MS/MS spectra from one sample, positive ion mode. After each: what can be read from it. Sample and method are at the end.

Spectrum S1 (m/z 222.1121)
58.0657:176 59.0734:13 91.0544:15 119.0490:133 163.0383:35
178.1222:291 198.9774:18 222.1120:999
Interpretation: The ion is C12H16NO3+. RT = 1.2 min.
Assigned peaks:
- 222.1120 = C12H16NO3+ precursor
- 178.1222 = C11H16NO+ (loss of CO2)
- 163.0383 = C9H7O3+ (loss of C3H9N)
- 119.0490 = C8H7O+
- 91.0544 = C7H7+
- 58.0657 = C3H8N+
Structure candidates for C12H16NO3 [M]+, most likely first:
- C[N+](C)(C)CC(=O)c1ccc(C(=O)O)cc1 (in silico) 9%
- C[N+](C)(C)C(C(=O)O)C(=O)c1ccccc1 (in silico) 7%
- other 84%

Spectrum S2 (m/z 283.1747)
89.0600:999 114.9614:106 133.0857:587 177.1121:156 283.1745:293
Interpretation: [M+H]+ of Hexaethylene glycol (C12H26O7); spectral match. OCCOCCOCCOCCOCCOCCO. RT = 2.5 min.
Assigned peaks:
- 283.1745 = C12H27O7+ precursor
- 177.1121 = C8H17O4+ (piece *CCOCCOCCOCCO)
- 133.0857 = C6H13O3+ (piece *CCOCCOCCO)
- 89.0600 = C4H9O2+ (piece *CCOCCO)

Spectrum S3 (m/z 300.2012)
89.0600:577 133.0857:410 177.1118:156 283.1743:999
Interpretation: C12H26O7, seen as [M+NH4]+; assigned to Hexaethylene glycol, OCCOCCOCCOCCOCCOCCO. Class: Organooxygen compounds. RT = 2.6 min.
Assigned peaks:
- 283.1743 = C12H27O7+ (loss of NH3)
- 133.0857 = C6H13O3+ (piece *CCOCCOCCO)
- 89.0600 = C4H9O2+ (piece *CCOCCO)
Structure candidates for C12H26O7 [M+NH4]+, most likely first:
- Hexaethylene glycol, OCCOCCOCCOCCOCCOCCO 93%
- other 7%

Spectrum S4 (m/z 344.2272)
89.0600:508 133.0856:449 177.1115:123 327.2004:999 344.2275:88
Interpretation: C14H30O8, seen as [M+NH4]+; assigned to heptaethylene glycol, OCCOCCOCCOCCOCCOCCOCCO. Class: Organooxygen compounds. RT = 3.7 min.
Assigned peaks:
- 344.2275 = C14H34NO8+ precursor
- 327.2004 = C14H31O8+ (loss of NH3)
- 177.1115 = C8H17O4+ (piece *CCOCCOCCOCCO)
- 133.0856 = C6H13O3+ (piece *CCOCCOCCO)
- 89.0600 = C4H9O2+ (piece *CCOCCO)
Structure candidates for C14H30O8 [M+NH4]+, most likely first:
- heptaethylene glycol, OCCOCCOCCOCCOCCOCCOCCO 94%
- other 6%

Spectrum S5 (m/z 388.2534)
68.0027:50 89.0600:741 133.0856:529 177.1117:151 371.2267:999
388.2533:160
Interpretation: C16H34O9, seen as [M+NH4]+; assigned to Octaethylene glycol, OCCOCCOCCOCCOCCOCCOCCOCCO. Class: Organooxygen compounds. RT = 5.0 min.
Assigned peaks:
- 388.2533 = C16H38NO9+ precursor
- 371.2267 = C16H35O9+ (loss of NH3)
- 177.1117 = C8H17O4+ (piece *CCOCCOCCOCCO)
- 133.0856 = C6H13O3+ (piece *CCOCCOCCO)
- 89.0600 = C4H9O2+ (piece *CCOCCO)
Structure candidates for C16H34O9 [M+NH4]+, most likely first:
- Octaethylene glycol, OCCOCCOCCOCCOCCOCCOCCOCCO 92%
- other 8%

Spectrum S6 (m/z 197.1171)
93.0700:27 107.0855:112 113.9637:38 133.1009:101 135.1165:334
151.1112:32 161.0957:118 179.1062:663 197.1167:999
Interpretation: Putatively Loliolide (C11H16O3, [M+H]+): CC1(C)CC(O)CC2(C)OC(=O)C=C12. Belongs to Organoheterocyclic compounds / Benzofurans. RT = 6.8 min.
Assigned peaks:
- 197.1167 = C11H17O3+ precursor
- 179.1062 = C11H15O2+ (loss of H2O)
- 161.0957 = C11H13O+ (loss of 2 H2O)
- 151.1112 = C10H15O+ (loss of CH2O2)
- 135.1165 = C10H15+ (loss of CH2O3)
- 133.1009 = C10H13+ (loss of CH2O2 + H2O)
- 107.0855 = C8H11+ (loss of C3H6O3)
- 93.0700 = C7H9+

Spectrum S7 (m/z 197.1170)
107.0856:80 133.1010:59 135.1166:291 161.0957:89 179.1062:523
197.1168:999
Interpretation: Neutral formula C11H16O3 ([M+H]+); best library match Loliolide, SMILES C1(=O)C=C2C(C)(C)CC(O)CC2(C)O1. Compound class: Organoheterocyclic compounds > Benzofurans. RT = 7.3 min.
Assigned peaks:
- 197.1168 = C11H17O3+ precursor
- 179.1062 = C11H15O2+ (loss of H2O)
- 161.0957 = C11H13O+ (loss of 2 H2O)
- 135.1166 = C10H15+ (loss of CH2O3)
- 133.1010 = C10H13+ (loss of CH2O2 + H2O)
- 107.0856 = C8H11+ (loss of C3H6O3)

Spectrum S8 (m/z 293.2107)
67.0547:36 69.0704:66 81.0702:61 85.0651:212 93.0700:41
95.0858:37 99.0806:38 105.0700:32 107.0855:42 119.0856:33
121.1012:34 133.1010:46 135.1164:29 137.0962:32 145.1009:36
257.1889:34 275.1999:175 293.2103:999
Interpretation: The ion is C18H29O3+. RT = 7.7 min.
Assigned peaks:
- 293.2103 = C18H29O3+ precursor
- 275.1999 = C18H27O2+ (loss of H2O)
- 257.1889 = C18H25O+ (loss of 2 H2O)
- 145.1009 = C11H13+
- 137.0962 = C9H13O+
- 135.1164 = C10H15+
- 133.1010 = C10H13+
- 121.1012 = C9H13+
- 119.0856 = C9H11+
- 107.0855 = C8H11+
- 105.0700 = C8H9+
- 99.0806 = C6H11O+
- 95.0858 = C7H11+
- 93.0700 = C7H9+
- 85.0651 = C5H9O+
- 81.0702 = C6H9+
- 69.0704 = C5H9+
- 67.0547 = C5H7+

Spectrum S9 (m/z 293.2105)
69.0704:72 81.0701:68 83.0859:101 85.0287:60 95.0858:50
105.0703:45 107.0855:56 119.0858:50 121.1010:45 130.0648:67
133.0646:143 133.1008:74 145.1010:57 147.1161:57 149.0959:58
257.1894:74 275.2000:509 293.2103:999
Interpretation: The ion is C18H29O3+. RT = 8.1 min.
Assigned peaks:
- 293.2103 = C18H29O3+ precursor
- 275.2000 = C18H27O2+ (loss of H2O)
- 257.1894 = C18H25O+ (loss of 2 H2O)
- 149.0959 = C10H13O+
- 147.1161 = C11H15+
- 145.1010 = C11H13+
- 133.1008 = C10H13+
- 133.0646 = C9H9O+
- 121.1010 = C9H13+
- 119.0858 = C9H11+
- 107.0855 = C8H11+
- 105.0703 = C8H9+
- 95.0858 = C7H11+
- 85.0287 = C4H5O2+
- 83.0859 = C6H11+
- 81.0701 = C6H9+
- 69.0704 = C5H9+

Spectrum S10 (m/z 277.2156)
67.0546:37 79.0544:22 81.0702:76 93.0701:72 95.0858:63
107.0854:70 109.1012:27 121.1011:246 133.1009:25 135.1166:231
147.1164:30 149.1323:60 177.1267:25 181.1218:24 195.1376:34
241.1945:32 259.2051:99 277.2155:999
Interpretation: The ion is C18H29O2+. Class: Fatty Acyls. RT = 9.8 min.
Assigned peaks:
- 277.2155 = C18H29O2+ precursor
- 259.2051 = C18H27O+ (loss of H2O)
- 241.1945 = C18H25+ (loss of 2 H2O)
- 195.1376 = C12H19O2+ (loss of C6H10)
- 181.1218 = C11H17O2+ (loss of C7H12)
- 177.1267 = C12H17O+
- 149.1323 = C11H17+
- 147.1164 = C11H15+
- 135.1166 = C10H15+
- 133.1009 = C10H13+
- 121.1011 = C9H13+
- 109.1012 = C8H13+
- 107.0854 = C8H11+
- 95.0858 = C7H11+
- 93.0701 = C7H9+
- 81.0702 = C6H9+
- 79.0544 = C6H7+
- 67.0546 = C5H7+

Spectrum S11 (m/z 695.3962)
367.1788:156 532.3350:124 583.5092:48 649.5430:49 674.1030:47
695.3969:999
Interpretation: Unknown. RT = 9.9 min

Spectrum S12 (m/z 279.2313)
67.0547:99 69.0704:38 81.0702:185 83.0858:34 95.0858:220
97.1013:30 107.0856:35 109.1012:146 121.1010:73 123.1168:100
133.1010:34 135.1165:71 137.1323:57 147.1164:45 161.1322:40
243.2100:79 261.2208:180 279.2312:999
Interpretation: The ion is C18H31O2+. Class: Fatty Acyls. RT = 10.2 min.
Assigned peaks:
- 279.2312 = C18H31O2+ precursor
- 261.2208 = C18H29O+ (loss of H2O)
- 243.2100 = C18H27+ (loss of 2 H2O)
- 161.1322 = C12H17+
- 147.1164 = C11H15+
- 137.1323 = C10H17+
- 135.1165 = C10H15+
- 133.1010 = C10H13+
- 123.1168 = C9H15+
- 121.1010 = C9H13+
- 109.1012 = C8H13+
- 107.0856 = C8H11+
- 97.1013 = C7H13+
- 95.0858 = C7H11+
- 83.0858 = C6H11+
- 81.0702 = C6H9+
- 69.0704 = C5H9+
- 67.0547 = C5H7+

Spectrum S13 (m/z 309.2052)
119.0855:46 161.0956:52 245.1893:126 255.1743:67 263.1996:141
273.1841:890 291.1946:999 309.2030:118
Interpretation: The ion is C18H29O4+. RT = 10.5 min.
Assigned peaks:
- 309.2030 = C18H29O4+ precursor
- 291.1946 = C18H27O3+ (loss of H2O)
- 273.1841 = C18H25O2+ (loss of 2 H2O)
- 263.1996 = C17H27O2+ (loss of CH2O2)
- 255.1743 = C18H23O+ (loss of 3 H2O)
- 245.1893 = C17H25O+ (loss of CH2O2 + H2O)
- 161.0956 = C11H13O+
- 119.0855 = C9H11+

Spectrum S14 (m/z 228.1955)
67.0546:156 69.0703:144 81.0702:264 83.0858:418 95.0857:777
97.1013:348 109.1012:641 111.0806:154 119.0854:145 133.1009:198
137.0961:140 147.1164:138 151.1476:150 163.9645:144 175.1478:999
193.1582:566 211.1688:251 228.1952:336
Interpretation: The ion is C13H26NO2+. Class: Fatty Acyls. RT = 11.3 min.
Assigned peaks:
- 228.1952 = C13H26NO2+ precursor
- 211.1688 = C13H23O2+ (loss of NH3)
- 193.1582 = C13H21O+ (loss of H2O + NH3)
- 175.1478 = C13H19+ (loss of 2 H2O + NH3)
- 151.1476 = C11H19+ (loss of C2H7NO2)
- 147.1164 = C11H15+ (loss of C2H11NO2)
- 133.1009 = C10H13+ (loss of C3H13NO2)
- 119.0854 = C9H11+
- 111.0806 = C7H11O+
- 109.1012 = C8H13+
- 97.1013 = C7H13+
- 95.0857 = C7H11+
- 83.0858 = C6H11+
- 81.0702 = C6H9+
- 69.0703 = C5H9+
- 67.0546 = C5H7+

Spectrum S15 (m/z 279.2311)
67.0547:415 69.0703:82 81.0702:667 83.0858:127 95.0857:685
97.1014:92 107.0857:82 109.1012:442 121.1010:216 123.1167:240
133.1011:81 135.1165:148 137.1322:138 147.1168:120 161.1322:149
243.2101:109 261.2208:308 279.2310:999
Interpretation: The ion is C18H31O2+. Class: Fatty Acyls. RT = 11.6 min.
Assigned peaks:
- 279.2310 = C18H31O2+ precursor
- 261.2208 = C18H29O+ (loss of H2O)
- 243.2101 = C18H27+ (loss of 2 H2O)
- 161.1322 = C12H17+
- 147.1168 = C11H15+
- 137.1322 = C10H17+
- 135.1165 = C10H15+
- 133.1011 = C10H13+
- 123.1167 = C9H15+
- 121.1010 = C9H13+
- 109.1012 = C8H13+
- 107.0857 = C8H11+
- 97.1014 = C7H13+
- 95.0857 = C7H11+
- 83.0858 = C6H11+
- 81.0702 = C6H9+
- 69.0703 = C5H9+
- 67.0547 = C5H7+

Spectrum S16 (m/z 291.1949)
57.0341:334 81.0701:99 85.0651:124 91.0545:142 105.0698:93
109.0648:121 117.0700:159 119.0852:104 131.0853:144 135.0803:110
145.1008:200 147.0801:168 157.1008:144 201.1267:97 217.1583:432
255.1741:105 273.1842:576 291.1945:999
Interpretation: The ion is C18H27O3+. RT = 11.7 min.
Assigned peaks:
- 291.1945 = C18H27O3+ precursor
- 273.1842 = C18H25O2+ (loss of H2O)
- 255.1741 = C18H23O+ (loss of 2 H2O)
- 217.1583 = C15H21O+ (loss of C3H6O2)
- 201.1267 = C14H17O+ (loss of C4H10O2)
- 157.1008 = C12H13+
- 147.0801 = C10H11O+
- 145.1008 = C11H13+
- 135.0803 = C9H11O+
- 131.0853 = C10H11+
- 119.0852 = C9H11+
- 117.0700 = C9H9+
- 109.0648 = C7H9O+
- 105.0698 = C8H9+
- 91.0545 = C7H7+
- 85.0651 = C5H9O+
- 81.0701 = C6H9+
- 57.0341 = C3H5O+

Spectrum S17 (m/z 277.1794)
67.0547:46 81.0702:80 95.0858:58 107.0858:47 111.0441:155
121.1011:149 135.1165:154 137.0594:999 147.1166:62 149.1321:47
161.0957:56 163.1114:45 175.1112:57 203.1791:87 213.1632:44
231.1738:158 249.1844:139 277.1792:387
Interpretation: The ion is C17H25O3+. RT = 11.9 min.
Assigned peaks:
- 277.1792 = C17H25O3+ precursor
- 249.1844 = C16H25O2+ (loss of CO)
- 231.1738 = C16H23O+ (loss of CH2O2)
- 213.1632 = C16H21+ (loss of CH2O2 + H2O)
- 203.1791 = C15H23+ (loss of C2H2O3)
- 175.1112 = C12H15O+
- 163.1114 = C11H15O+
- 161.0957 = C11H13O+
- 149.1321 = C11H17+
- 147.1166 = C11H15+
- 137.0594 = C8H9O2+
- 135.1165 = C10H15+
- 121.1011 = C9H13+
- 111.0441 = C6H7O2+
- 107.0858 = C8H11+
- 95.0858 = C7H11+
- 81.0702 = C6H9+
- 67.0547 = C5H7+

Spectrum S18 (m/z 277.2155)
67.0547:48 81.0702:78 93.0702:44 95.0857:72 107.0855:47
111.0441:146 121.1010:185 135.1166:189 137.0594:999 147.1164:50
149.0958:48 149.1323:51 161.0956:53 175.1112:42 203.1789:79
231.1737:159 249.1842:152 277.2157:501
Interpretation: The ion is C18H29O2+. Class: Fatty Acyls. RT = 11.9 min.
Assigned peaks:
- 277.2157 = C18H29O2+ precursor
- 249.1842 = C16H25O2+ (loss of C2H4)
- 231.1737 = C16H23O+ (loss of C2H6O)
- 203.1789 = C15H23+ (loss of C3H6O2)
- 175.1112 = C12H15O+
- 161.0956 = C11H13O+
- 149.1323 = C11H17+
- 149.0958 = C10H13O+
- 147.1164 = C11H15+
- 137.0594 = C8H9O2+
- 135.1166 = C10H15+
- 121.1010 = C9H13+
- 111.0441 = C6H7O2+
- 107.0855 = C8H11+
- 95.0857 = C7H11+
- 93.0702 = C7H9+
- 81.0702 = C6H9+
- 67.0547 = C5H7+

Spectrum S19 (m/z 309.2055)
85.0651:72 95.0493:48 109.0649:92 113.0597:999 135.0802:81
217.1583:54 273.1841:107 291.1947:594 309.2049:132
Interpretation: The ion is C18H29O4+. RT = 12.9 min.
Assigned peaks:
- 309.2049 = C18H29O4+ precursor
- 291.1947 = C18H27O3+ (loss of H2O)
- 273.1841 = C18H25O2+ (loss of 2 H2O)
- 217.1583 = C15H21O+ (loss of C3H8O3)
- 135.0802 = C9H11O+
- 113.0597 = C6H9O2+
- 109.0649 = C7H9O+
- 95.0493 = C6H7O+
- 85.0651 = C5H9O+

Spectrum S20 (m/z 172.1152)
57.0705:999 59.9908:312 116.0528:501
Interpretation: C9H18NS+; most likely C9H17NS as [M+H]+. No structure assigned. RT = 14.0 min.
Assigned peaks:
- 116.0528 = C5H10NS+ (loss of C4H8)
- 59.9908 = CH2NS+
- 57.0705 = C4H9+
Structure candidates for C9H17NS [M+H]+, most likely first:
- 1-isothiocyanato-2,4,4-trimethylpentane, CC(CN=C=S)CC(C)(C)C 14%
- CC(C)CCCCCN=C=S (in silico) 7%
- 1-isothiocyanatooctane, CCCCCCCCN=C=S 5%
- other 74%

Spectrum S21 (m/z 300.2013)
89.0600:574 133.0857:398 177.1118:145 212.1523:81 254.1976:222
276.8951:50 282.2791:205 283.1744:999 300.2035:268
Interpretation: C12H26O7, seen as [M+NH4]+; assigned to Hexaethylene glycol, OCCOCCOCCOCCOCCOCCO. Class: Organooxygen compounds. RT = 14.4 min.
Assigned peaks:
- 300.2035 = C12H30NO7+ precursor
- 283.1744 = C12H27O7+ (loss of NH3)
- 133.0857 = C6H13O3+ (piece *CCOCCOCCO)
- 89.0600 = C4H9O2+ (piece *CCOCCO)
Structure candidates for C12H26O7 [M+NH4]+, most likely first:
- Hexaethylene glycol, OCCOCCOCCOCCOCCOCCO 91%
- other 9%

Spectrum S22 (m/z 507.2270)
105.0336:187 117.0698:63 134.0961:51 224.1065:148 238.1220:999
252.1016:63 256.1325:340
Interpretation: [M+H]+, C32H30N2O4, O=C(NC(COC(=O)C(Cc1ccccc1)NC(=O)c1ccccc1)Cc1ccccc1)c1ccccc1, Asperphenamate [level 2]. RT = 14.5 min.
Assigned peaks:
- 256.1325 = C16H18NO2+
- 238.1220 = C16H16NO+ (piece *CC(Cc1ccccc1)NC(=O)c1ccccc1)
- 224.1065 = C15H14NO+ (piece *C(Cc1ccccc1)NC(=O)c1ccccc1)
- 134.0961 = C9H12N+
- 117.0698 = C9H9+
- 105.0336 = C7H5O+ benzoyl

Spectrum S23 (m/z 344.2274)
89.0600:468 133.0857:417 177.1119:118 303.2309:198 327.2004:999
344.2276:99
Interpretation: C14H30O8, seen as [M+NH4]+; assigned to heptaethylene glycol, OCCOCCOCCOCCOCCOCCOCCO. Class: Organooxygen compounds. RT = 14.8 min.
Assigned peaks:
- 344.2276 = C14H34NO8+ precursor
- 327.2004 = C14H31O8+ (loss of NH3)
- 177.1119 = C8H17O4+ (piece *CCOCCOCCOCCO)
- 133.0857 = C6H13O3+ (piece *CCOCCOCCO)
- 89.0600 = C4H9O2+ (piece *CCOCCO)
Structure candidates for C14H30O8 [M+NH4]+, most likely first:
- heptaethylene glycol, OCCOCCOCCOCCOCCOCCOCCO 93%
- other 7%

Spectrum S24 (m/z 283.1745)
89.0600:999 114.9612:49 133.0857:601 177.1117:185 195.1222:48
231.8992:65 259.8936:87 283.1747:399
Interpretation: Level 2: Hexaethylene glycol | C12H26O7 | [M+H]+ | OCCOCCOCCOCCOCCOCCO. RT = 15.4 min.
Assigned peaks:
- 283.1747 = C12H27O7+ precursor
- 195.1222 = C8H19O5+ (piece *OCCOCCOCCOCCO)
- 177.1117 = C8H17O4+ (piece *CCOCCOCCOCCO)
- 133.0857 = C6H13O3+ (piece *CCOCCOCCO)
- 89.0600 = C4H9O2+ (piece *CCOCCO)

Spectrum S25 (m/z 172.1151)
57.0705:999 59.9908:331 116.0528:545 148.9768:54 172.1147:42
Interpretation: C9H18NS+; most likely C9H17NS as [M+H]+. No structure assigned. RT = 15.8 min.
Assigned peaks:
- 172.1147 = C9H18NS+ precursor
- 116.0528 = C5H10NS+ (loss of C4H8)
- 59.9908 = CH2NS+
- 57.0705 = C4H9+
Structure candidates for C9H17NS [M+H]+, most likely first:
- 1-isothiocyanato-2,4,4-trimethylpentane, CC(CN=C=S)CC(C)(C)C 12%
- 1-isothiocyanatooctane, CCCCCCCCN=C=S 11%
- CC(C)CCCCCN=C=S (in silico) 9%
- 1-isothiocyanato-2-methylheptane, CCCCCC(C)CN=C=S 3%
- other 65%

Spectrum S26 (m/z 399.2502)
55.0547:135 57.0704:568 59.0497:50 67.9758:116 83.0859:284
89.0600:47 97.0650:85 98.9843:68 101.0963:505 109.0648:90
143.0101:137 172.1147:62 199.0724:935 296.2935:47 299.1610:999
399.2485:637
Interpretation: C18H39O7P, seen as [M+H]+; assigned to Tri(butoxyethyl)phosphate, CCCCOCCOP(=O)(OCCOCCCC)OCCOCCCC. RT = 15.8 min.
Assigned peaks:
- 399.2485 = C18H40O7P+ precursor
- 299.1610 = C12H28O6P+ (piece *OP(=O)(OCCOCCCC)OCCOCCCC)
- 199.0724 = C6H16O5P+
- 143.0101 = C2H8O5P+
- 109.0648 = C7H9O+
- 101.0963 = C6H13O+ (piece *CCOCCCC)
- 98.9843 = H4O4P+
- 97.0650 = C6H9O+
- 89.0600 = C4H9O2+
- 83.0859 = C6H11+
- 59.0497 = C3H7O+
- 57.0704 = C4H9+ (piece *CCCC)
- 55.0547 = C4H7+
Structure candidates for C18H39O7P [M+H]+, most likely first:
- Tri(butoxyethyl)phosphate, CCCCOCCOP(=O)(OCCOCCCC)OCCOCCCC 95%
- other 5%

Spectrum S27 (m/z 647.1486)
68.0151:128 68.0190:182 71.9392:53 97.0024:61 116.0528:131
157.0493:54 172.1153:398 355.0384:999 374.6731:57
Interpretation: Not annotated. RT = 15.9 min

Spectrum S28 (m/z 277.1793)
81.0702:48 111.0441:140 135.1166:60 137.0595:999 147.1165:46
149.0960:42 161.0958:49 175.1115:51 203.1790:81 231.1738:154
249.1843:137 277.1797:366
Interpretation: The ion is C17H25O3+. RT = 16.0 min.
Assigned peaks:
- 277.1797 = C17H25O3+ precursor
- 249.1843 = C16H25O2+ (loss of CO)
- 231.1738 = C16H23O+ (loss of CH2O2)
- 203.1790 = C15H23+ (loss of C2H2O3)
- 175.1115 = C12H15O+
- 161.0958 = C11H13O+
- 149.0960 = C10H13O+
- 147.1165 = C11H15+
- 137.0595 = C8H9O2+
- 135.1166 = C10H15+
- 111.0441 = C6H7O2+
- 81.0702 = C6H9+

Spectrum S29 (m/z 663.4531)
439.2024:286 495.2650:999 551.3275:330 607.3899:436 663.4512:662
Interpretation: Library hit: Tris(2,4-di-tert-butylphenyl)phosphate; C42H63O4P; [M+H]+; CC(C)(C)c1ccc(OP(=O)(Oc2ccc(C(C)(C)C)cc2C(C)(C)C)Oc2ccc(C(C)(C)C)cc2C(C)(C)C)c(C(C)(C)C)c1. Class: Organic acids and derivatives > Organic phosphoric acids and derivatives. RT = 18.2 min.
Assigned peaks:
- 663.4512 = C42H64O4P+ precursor
- 607.3899 = C38H56O4P+ (loss of C4H8)
- 551.3275 = C34H48O4P+
- 495.2650 = C30H40O4P+
- 439.2024 = C26H32O4P+

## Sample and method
Species: Solanum argenteum
Instrument: Q Exactive Plus
Preparation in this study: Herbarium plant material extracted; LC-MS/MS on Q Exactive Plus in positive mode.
Method: positive mode, Q Exactive Plus
Material: herbarium plant specimen
Dataset: RFA Herbarium Solanum samples 2018
